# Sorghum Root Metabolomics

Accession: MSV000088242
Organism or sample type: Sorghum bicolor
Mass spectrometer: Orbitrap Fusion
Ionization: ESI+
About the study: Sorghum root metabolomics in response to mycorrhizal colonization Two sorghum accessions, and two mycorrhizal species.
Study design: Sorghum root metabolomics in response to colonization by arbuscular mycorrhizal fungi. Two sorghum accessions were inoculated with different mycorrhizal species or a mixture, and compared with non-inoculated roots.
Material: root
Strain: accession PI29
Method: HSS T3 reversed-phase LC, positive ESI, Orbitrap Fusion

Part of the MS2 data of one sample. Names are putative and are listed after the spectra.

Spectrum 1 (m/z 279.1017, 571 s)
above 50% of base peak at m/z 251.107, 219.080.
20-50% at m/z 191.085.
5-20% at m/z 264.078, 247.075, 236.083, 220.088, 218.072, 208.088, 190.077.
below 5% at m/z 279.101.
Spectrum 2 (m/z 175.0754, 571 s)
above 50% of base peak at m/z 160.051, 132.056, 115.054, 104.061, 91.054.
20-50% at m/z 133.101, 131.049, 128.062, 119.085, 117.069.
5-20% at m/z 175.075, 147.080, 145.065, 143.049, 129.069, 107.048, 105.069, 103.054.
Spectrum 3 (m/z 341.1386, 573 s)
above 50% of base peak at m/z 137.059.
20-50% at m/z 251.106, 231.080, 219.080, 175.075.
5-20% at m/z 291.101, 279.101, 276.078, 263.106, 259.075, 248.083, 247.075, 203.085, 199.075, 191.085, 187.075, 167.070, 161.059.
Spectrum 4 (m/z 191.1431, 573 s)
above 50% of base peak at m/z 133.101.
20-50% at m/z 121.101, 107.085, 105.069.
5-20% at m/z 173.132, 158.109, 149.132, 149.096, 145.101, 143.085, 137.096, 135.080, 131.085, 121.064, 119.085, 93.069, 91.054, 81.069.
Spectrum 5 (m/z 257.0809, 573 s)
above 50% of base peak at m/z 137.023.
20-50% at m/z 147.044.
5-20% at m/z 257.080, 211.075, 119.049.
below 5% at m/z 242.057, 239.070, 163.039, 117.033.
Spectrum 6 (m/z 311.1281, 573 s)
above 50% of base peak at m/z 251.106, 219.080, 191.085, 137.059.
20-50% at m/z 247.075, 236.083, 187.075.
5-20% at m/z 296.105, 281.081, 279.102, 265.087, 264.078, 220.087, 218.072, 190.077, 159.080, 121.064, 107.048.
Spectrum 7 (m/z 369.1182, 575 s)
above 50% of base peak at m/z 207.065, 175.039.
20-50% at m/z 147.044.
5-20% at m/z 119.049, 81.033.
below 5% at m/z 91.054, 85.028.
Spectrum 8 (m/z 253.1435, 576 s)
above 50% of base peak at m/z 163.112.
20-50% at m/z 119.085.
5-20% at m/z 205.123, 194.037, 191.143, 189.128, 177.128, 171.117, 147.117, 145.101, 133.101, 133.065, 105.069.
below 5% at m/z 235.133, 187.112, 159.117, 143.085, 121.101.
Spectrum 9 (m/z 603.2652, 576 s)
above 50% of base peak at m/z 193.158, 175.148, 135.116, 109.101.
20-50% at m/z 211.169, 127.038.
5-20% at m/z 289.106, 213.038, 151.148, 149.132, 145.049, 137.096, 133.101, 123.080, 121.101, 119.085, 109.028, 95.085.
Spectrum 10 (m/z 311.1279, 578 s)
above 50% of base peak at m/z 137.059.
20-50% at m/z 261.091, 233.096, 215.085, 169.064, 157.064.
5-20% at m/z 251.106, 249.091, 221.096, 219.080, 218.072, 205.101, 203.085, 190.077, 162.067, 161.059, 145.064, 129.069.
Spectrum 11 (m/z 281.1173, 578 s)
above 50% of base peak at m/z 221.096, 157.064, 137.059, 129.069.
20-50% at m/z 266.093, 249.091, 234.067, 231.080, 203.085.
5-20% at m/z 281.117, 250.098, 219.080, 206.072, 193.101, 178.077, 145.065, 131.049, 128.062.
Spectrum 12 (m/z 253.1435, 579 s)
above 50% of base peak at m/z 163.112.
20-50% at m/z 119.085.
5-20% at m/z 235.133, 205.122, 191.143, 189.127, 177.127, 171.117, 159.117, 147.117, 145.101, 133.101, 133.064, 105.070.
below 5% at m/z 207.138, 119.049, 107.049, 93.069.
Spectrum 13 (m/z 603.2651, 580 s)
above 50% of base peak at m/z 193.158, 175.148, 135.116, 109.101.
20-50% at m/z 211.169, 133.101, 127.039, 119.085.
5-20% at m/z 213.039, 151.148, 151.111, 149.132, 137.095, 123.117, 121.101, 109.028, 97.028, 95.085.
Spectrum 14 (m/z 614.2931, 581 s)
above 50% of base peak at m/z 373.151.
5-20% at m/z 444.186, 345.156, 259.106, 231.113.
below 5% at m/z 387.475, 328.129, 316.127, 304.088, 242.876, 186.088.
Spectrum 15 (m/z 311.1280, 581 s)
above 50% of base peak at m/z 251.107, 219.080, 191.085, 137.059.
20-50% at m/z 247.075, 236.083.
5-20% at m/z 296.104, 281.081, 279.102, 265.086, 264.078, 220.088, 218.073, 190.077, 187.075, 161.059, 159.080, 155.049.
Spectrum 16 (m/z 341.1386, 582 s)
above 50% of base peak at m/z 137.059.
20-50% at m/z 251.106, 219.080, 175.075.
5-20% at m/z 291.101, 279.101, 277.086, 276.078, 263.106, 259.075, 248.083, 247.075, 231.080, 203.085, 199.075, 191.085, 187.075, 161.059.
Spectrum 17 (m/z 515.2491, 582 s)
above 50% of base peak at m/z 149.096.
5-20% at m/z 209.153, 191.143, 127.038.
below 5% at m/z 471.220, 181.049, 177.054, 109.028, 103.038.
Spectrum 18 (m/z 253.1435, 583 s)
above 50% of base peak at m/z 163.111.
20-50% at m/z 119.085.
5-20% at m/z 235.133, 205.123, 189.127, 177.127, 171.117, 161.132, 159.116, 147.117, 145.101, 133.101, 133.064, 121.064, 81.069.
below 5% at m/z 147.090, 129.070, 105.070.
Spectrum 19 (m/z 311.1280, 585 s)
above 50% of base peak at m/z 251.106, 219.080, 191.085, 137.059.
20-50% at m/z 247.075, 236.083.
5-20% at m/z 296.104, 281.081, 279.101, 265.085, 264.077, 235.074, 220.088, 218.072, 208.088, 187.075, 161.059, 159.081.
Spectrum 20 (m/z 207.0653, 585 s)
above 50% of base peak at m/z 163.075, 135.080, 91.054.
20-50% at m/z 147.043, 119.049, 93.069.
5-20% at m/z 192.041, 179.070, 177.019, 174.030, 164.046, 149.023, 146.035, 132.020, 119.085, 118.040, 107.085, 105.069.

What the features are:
1 (279.1017): Ion formula C18H15O3+; adduct and structure open.
Fragment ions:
m/z 191.085 C15H11+ loss of C3H4O3
m/z 218.072 C16H10O+•
m/z 219.080 C16H11O+ loss of C2H4O2
m/z 236.083 C16H12O2+•
m/z 247.075 C17H11O2+ loss of CH4O
m/z 251.107 C17H15O2+ loss of CO
m/z 279.101 precursor
2 (175.0754): Ion formula C11H11O2+; adduct and structure open.
Fragment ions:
m/z 91.054 C7H7+ loss of C4H4O2
m/z 103.054 C8H7+ loss of C3H4O2
m/z 104.061 C8H8+•
m/z 105.069 C8H9+ loss of C3H2O2
m/z 107.048 C7H7O+ loss of C4H4O
m/z 115.054 C9H7+ loss of C2H4O2
m/z 117.069 C9H9+ loss of C2H2O2
m/z 119.085 C9H11+ loss of C2O2
m/z 128.062 C10H8+•
m/z 129.069 C10H9+ loss of CH2O2
m/z 131.049 C9H7O+ loss of C2H4O
m/z 132.056 C9H8O+•
m/z 143.049 C10H7O+ loss of CH4O
m/z 145.065 C10H9O+ loss of CH2O
m/z 147.080 C10H11O+ loss of CO
m/z 160.051 C10H8O2+•
m/z 175.075 precursor
3 (341.1386): Ion formula C20H21O5+; adduct and structure open.
Fragment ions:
m/z 137.059 C8H9O2+
m/z 161.059 C10H9O2+ loss of C10H12O3
m/z 167.070 C9H11O3+ loss of C11H10O2
m/z 175.075 C11H11O2+ loss of C9H10O3
m/z 187.075 C12H11O2+ loss of C8H10O3
m/z 191.085 C15H11+ loss of C5H10O5
m/z 199.075 C13H11O2+ loss of C7H10O3
m/z 203.085 C16H11+ loss of C4H10O5
m/z 219.080 C16H11O+ loss of C4H10O4
m/z 231.080 C17H11O+ loss of C3H10O4
m/z 247.075 C17H11O2+ loss of C3H10O3
m/z 248.083 C17H12O2+•
m/z 251.106 C17H15O2+ loss of C3H6O3
m/z 259.075 C18H11O2+ loss of C2H10O3
m/z 263.106 C18H15O2+ loss of C2H6O3
m/z 276.078 C18H12O3+•
m/z 279.101 C18H15O3+ loss of C2H6O2
m/z 291.101 C19H15O3+ loss of CH6O2
4 (191.1431): Ion formula C13H19O+; adduct and structure open. Possibly formed in the source.
Fragment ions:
m/z 81.069 C6H9+ loss of C7H10O
m/z 91.054 C7H7+ loss of C6H12O
m/z 93.069 C7H9+ loss of C6H10O
m/z 105.069 C8H9+ loss of C5H10O
m/z 107.085 C8H11+ loss of C5H8O
m/z 119.085 C9H11+ loss of C4H8O
m/z 121.064 C8H9O+ loss of C5H10
m/z 121.101 C9H13+ loss of C4H6O
m/z 131.085 C10H11+ loss of C3H8O
m/z 133.101 C10H13+ loss of C3H6O
m/z 135.080 C9H11O+ loss of C4H8
m/z 137.096 C9H13O+ loss of C4H6
m/z 143.085 C11H11+ loss of C2H8O
m/z 145.101 C11H13+ loss of C2H6O
m/z 149.096 C10H13O+ loss of C3H6
m/z 149.132 C11H17+ loss of C2H2O
m/z 158.109 C12H14+•
m/z 173.132 C13H17+ loss of H2O
5 (257.0809): Ion formula C15H13O4+; adduct and structure open.
Fragment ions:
m/z 119.049 C8H7O+ loss of C7H6O3
m/z 137.023 C7H5O3+ loss of C8H8O
m/z 147.044 C9H7O2+ loss of C6H6O2
m/z 211.075 C14H11O2+ loss of CH2O2
m/z 239.070 C15H11O3+ loss of H2O
m/z 257.080 precursor
6 (311.1281): Ion formula C19H19O4+; adduct and structure open.
Fragment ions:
m/z 107.048 C7H7O+
m/z 121.064 C8H9O+ loss of C11H10O3
m/z 137.059 C8H9O2+ loss of C11H10O2
m/z 159.080 C11H11O+ loss of C8H8O3
m/z 187.075 C12H11O2+ loss of C7H8O2
m/z 191.085 C15H11+ loss of C4H8O4
m/z 218.072 C16H10O+•
m/z 219.080 C16H11O+ loss of C3H8O3
m/z 236.083 C16H12O2+•
m/z 247.075 C17H11O2+ loss of C2H8O2
m/z 251.106 C17H15O2+ loss of C2H4O2
7 (369.1182): Ion formula C17H21O9+; adduct and structure open.
Fragment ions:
m/z 81.033 C5H5O+
m/z 119.049 C8H7O+
m/z 147.044 C9H7O2+
m/z 175.039 C10H7O3+ loss of C7H14O6
m/z 207.065 C11H11O4+ loss of C6H10O5
8 (253.1435): Ion formula C14H21O4+; adduct and structure open.
Fragment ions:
m/z 105.069 C8H9+ loss of C6H12O4
m/z 119.085 C9H11+ loss of C5H10O4
m/z 121.101 C9H13+ loss of C5H8O4
m/z 133.065 C9H9O+ loss of C5H12O3
m/z 133.101 C10H13+ loss of C4H8O4
m/z 145.101 C11H13+ loss of C3H8O4
m/z 147.117 C11H15+ loss of C3H6O4
m/z 163.112 C11H15O+ loss of C3H6O3
m/z 171.117 C13H15+ loss of CH6O4
m/z 177.128 C12H17O+ loss of C2H4O3
m/z 189.128 C13H17O+ loss of CH2O2 + H2O
m/z 191.143 C13H19O+ loss of CH2O3
9 (603.2652): Ion formula C28H43O14+; adduct and structure open.
Fragment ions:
m/z 95.085 C7H11+
m/z 109.028 C6H5O2+
m/z 109.101 C8H13+
m/z 119.085 C9H11+
m/z 121.101 C9H13+
m/z 123.080 C8H11O+
m/z 127.038 C6H7O3+
m/z 133.101 C10H13+
m/z 135.116 C10H15+
m/z 137.096 C9H13O+
m/z 145.049 C6H9O4+
m/z 149.132 C11H17+
m/z 151.148 C11H19+
m/z 175.148 C13H19+
m/z 193.158 C13H21O+
m/z 211.169 C13H23O2+
m/z 213.038 C9H9O6+
m/z 289.106 C16H17O5+
10 (311.1279): Ion formula C19H19O4+; adduct and structure open.
Fragment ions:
m/z 129.069 C10H9+ loss of C9H10O4
m/z 137.059 C8H9O2+ loss of C11H10O2
m/z 145.064 C10H9O+ loss of C9H10O3
m/z 157.064 C11H9O+ loss of C8H10O3
m/z 161.059 C10H9O2+ loss of C9H10O2
m/z 169.064 C12H9O+ loss of C7H10O3
m/z 190.077 C15H10+•
m/z 203.085 C16H11+ loss of C3H8O4
m/z 205.101 C16H13+ loss of C3H6O4
m/z 215.085 C17H11+ loss of C2H8O4
m/z 218.072 C16H10O+•
m/z 219.080 C16H11O+ loss of C3H8O3
m/z 221.096 C16H13O+ loss of C3H6O3
m/z 233.096 C17H13O+ loss of C2H6O3
m/z 249.091 C17H13O2+ loss of C2H6O2
m/z 251.106 C17H15O2+ loss of C2H4O2
m/z 261.091 C18H13O2+ loss of CH6O2
11 (281.1173): Ion formula C18H17O3+; adduct and structure open.
Fragment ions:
m/z 128.062 C10H8+•
m/z 129.069 C10H9+ loss of C8H8O3
m/z 131.049 C9H7O+ loss of C9H10O2
m/z 137.059 C8H9O2+ loss of C10H8O
m/z 145.065 C10H9O+ loss of C8H8O2
m/z 157.064 C11H9O+ loss of C7H8O2
m/z 178.077 C14H10+•
m/z 193.101 C15H13+ loss of C3H4O3
m/z 203.085 C16H11+ loss of C2H6O3
m/z 206.072 C15H10O+•
m/z 219.080 C16H11O+ loss of C2H6O2
m/z 221.096 C16H13O+ loss of C2H4O2
m/z 231.080 C17H11O+ loss of CH6O2
m/z 234.067 C16H10O2+•
m/z 249.091 C17H13O2+ loss of CH4O
m/z 250.098 C17H14O2+•
m/z 266.093 C17H14O3+•
m/z 281.117 precursor
12 (253.1435): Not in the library, but it fragments like Lychnopholic acid (C=C1CCC=C(C(=O)O)CC(O)C2C1CC2(C)C) offset by +1.9793 = +O -CH2. Ion C14H21O4+, neutral C14H20O4. Treat the relationship as a lead only.
Fragment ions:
m/z 119.049 C8H7O+ loss of C6H14O3
m/z 119.085 C9H11+ loss of C5H10O4
m/z 133.064 C9H9O+ loss of C5H12O3
m/z 133.101 C10H13+ loss of C4H8O4
m/z 145.101 C11H13+ loss of C3H8O4
m/z 147.117 C11H15+ loss of C3H6O4
m/z 159.117 C12H15+ loss of C2H6O4
m/z 163.112 C11H15O+ loss of C3H6O3
m/z 171.117 C13H15+ loss of CH6O4
m/z 177.127 C12H17O+ loss of C2H4O3
m/z 189.127 C13H17O+ loss of CH2O2 + H2O
m/z 191.143 C13H19O+ loss of CH2O3
m/z 205.122 C13H17O2+ loss of CH4O2
m/z 207.138 C13H19O2+ loss of CH2O2
13 (603.2651): Ion formula C28H43O14+; adduct and structure open.
Fragment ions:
m/z 95.085 C7H11+
m/z 97.028 C5H5O2+
m/z 109.028 C6H5O2+
m/z 109.101 C8H13+
m/z 119.085 C9H11+
m/z 121.101 C9H13+
m/z 123.117 C9H15+
m/z 127.039 C6H7O3+
m/z 133.101 C10H13+
m/z 135.116 C10H15+
m/z 137.095 C9H13O+
m/z 149.132 C11H17+
m/z 151.111 C10H15O+
m/z 151.148 C11H19+
m/z 175.148 C13H19+
m/z 193.158 C13H21O+
m/z 211.169 C13H23O2+
m/z 213.039 C9H9O6+
14 (614.2931): No confident match or formula.
15 (311.1280): Ion formula C19H19O4+; adduct and structure open.
Fragment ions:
m/z 137.059 C8H9O2+ loss of C11H10O2
m/z 155.049 C11H7O+ loss of C8H12O3
m/z 159.080 C11H11O+ loss of C8H8O3
m/z 161.059 C10H9O2+ loss of C9H10O2
m/z 187.075 C12H11O2+ loss of C7H8O2
m/z 191.085 C15H11+ loss of C4H8O4
m/z 218.073 C16H10O+•
m/z 219.080 C16H11O+ loss of C3H8O3
m/z 236.083 C16H12O2+•
m/z 247.075 C17H11O2+ loss of C2H8O2
m/z 251.107 C17H15O2+ loss of C2H4O2
m/z 264.078 C17H12O3+•
m/z 265.086 C17H13O3+ loss of C2H6O
m/z 279.102 C18H15O3+ loss of CH4O
m/z 296.104 C18H16O4+•
16 (341.1386): Ion formula C20H21O5+; adduct and structure open.
Fragment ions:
m/z 137.059 C8H9O2+
m/z 161.059 C10H9O2+ loss of C10H12O3
m/z 175.075 C11H11O2+ loss of C9H10O3
m/z 187.075 C12H11O2+ loss of C8H10O3
m/z 191.085 C15H11+ loss of C5H10O5
m/z 199.075 C13H11O2+ loss of C7H10O3
m/z 203.085 C16H11+ loss of C4H10O5
m/z 219.080 C16H11O+ loss of C4H10O4
m/z 231.080 C17H11O+ loss of C3H10O4
m/z 247.075 C17H11O2+ loss of C3H10O3
m/z 248.083 C17H12O2+•
m/z 251.106 C17H15O2+ loss of C3H6O3
m/z 259.075 C18H11O2+ loss of C2H10O3
m/z 263.106 C18H15O2+ loss of C2H6O3
m/z 277.086 C18H13O3+ loss of C2H8O2
m/z 279.101 C18H15O3+ loss of C2H6O2
m/z 291.101 C19H15O3+ loss of CH6O2
17 (515.2491): Ion formula C25H39O11+; adduct and structure open.
Fragment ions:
m/z 103.038 C4H7O3+
m/z 109.028 C6H5O2+
m/z 127.038 C6H7O3+
m/z 149.096 C10H13O+
m/z 191.143 C13H19O+
m/z 209.153 C13H21O2+
m/z 471.220 C23H35O10+ loss of C2H4O
18 (253.1435): Ion formula C14H21O4+; adduct and structure open.
Fragment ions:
m/z 81.069 C6H9+ loss of C8H12O4
m/z 105.070 C8H9+ loss of C6H12O4
m/z 119.085 C9H11+ loss of C5H10O4
m/z 121.064 C8H9O+ loss of C6H12O3
m/z 129.070 C10H9+ loss of C4H12O4
m/z 133.064 C9H9O+ loss of C5H12O3
m/z 133.101 C10H13+ loss of C4H8O4
m/z 145.101 C11H13+ loss of C3H8O4
m/z 147.117 C11H15+ loss of C3H6O4
m/z 159.116 C12H15+ loss of C2H6O4
m/z 161.132 C12H17+ loss of C2H4O4
m/z 163.111 C11H15O+ loss of C3H6O3
m/z 171.117 C13H15+ loss of CH6O4
m/z 177.127 C12H17O+ loss of C2H4O3
m/z 189.127 C13H17O+ loss of CH2O2 + H2O
m/z 205.123 C13H17O2+ loss of CH4O2
m/z 235.133 C14H19O3+ loss of H2O
19 (311.1280): Ion formula C19H19O4+; adduct and structure open.
Fragment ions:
m/z 137.059 C8H9O2+ loss of C11H10O2
m/z 159.081 C11H11O+ loss of C8H8O3
m/z 161.059 C10H9O2+ loss of C9H10O2
m/z 187.075 C12H11O2+ loss of C7H8O2
m/z 191.085 C15H11+ loss of C4H8O4
m/z 218.072 C16H10O+•
m/z 219.080 C16H11O+ loss of C3H8O3
m/z 220.088 C16H12O+•
m/z 235.074 C16H11O2+ loss of C3H8O2
m/z 236.083 C16H12O2+•
m/z 247.075 C17H11O2+ loss of C2H8O2
m/z 251.106 C17H15O2+ loss of C2H4O2
m/z 264.077 C17H12O3+•
m/z 265.085 C17H13O3+ loss of C2H6O
m/z 279.101 C18H15O3+ loss of CH4O
m/z 296.104 C18H16O4+•
20 (207.0653): Ion formula C11H11O4+; adduct and structure open.
Fragment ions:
m/z 91.054 C7H7+ loss of C4H4O4
m/z 93.069 C7H9+ loss of C4H2O4
m/z 105.069 C8H9+ loss of C3H2O4
m/z 107.085 C8H11+ loss of C3O4
m/z 119.049 C8H7O+ loss of C3H4O3
m/z 119.085 C9H11+ loss of C2O4
m/z 135.080 C9H11O+ loss of C2O3
m/z 146.035 C9H6O2+•
m/z 147.043 C9H7O2+ loss of C2H4O2
m/z 149.023 C8H5O3+ loss of C3H6O
m/z 163.075 C10H11O2+ loss of CO2
m/z 164.046 C9H8O3+•
m/z 177.019 C9H5O4+ loss of C2H6
m/z 179.070 C10H11O3+ loss of CO
m/z 192.041 C10H8O4+•
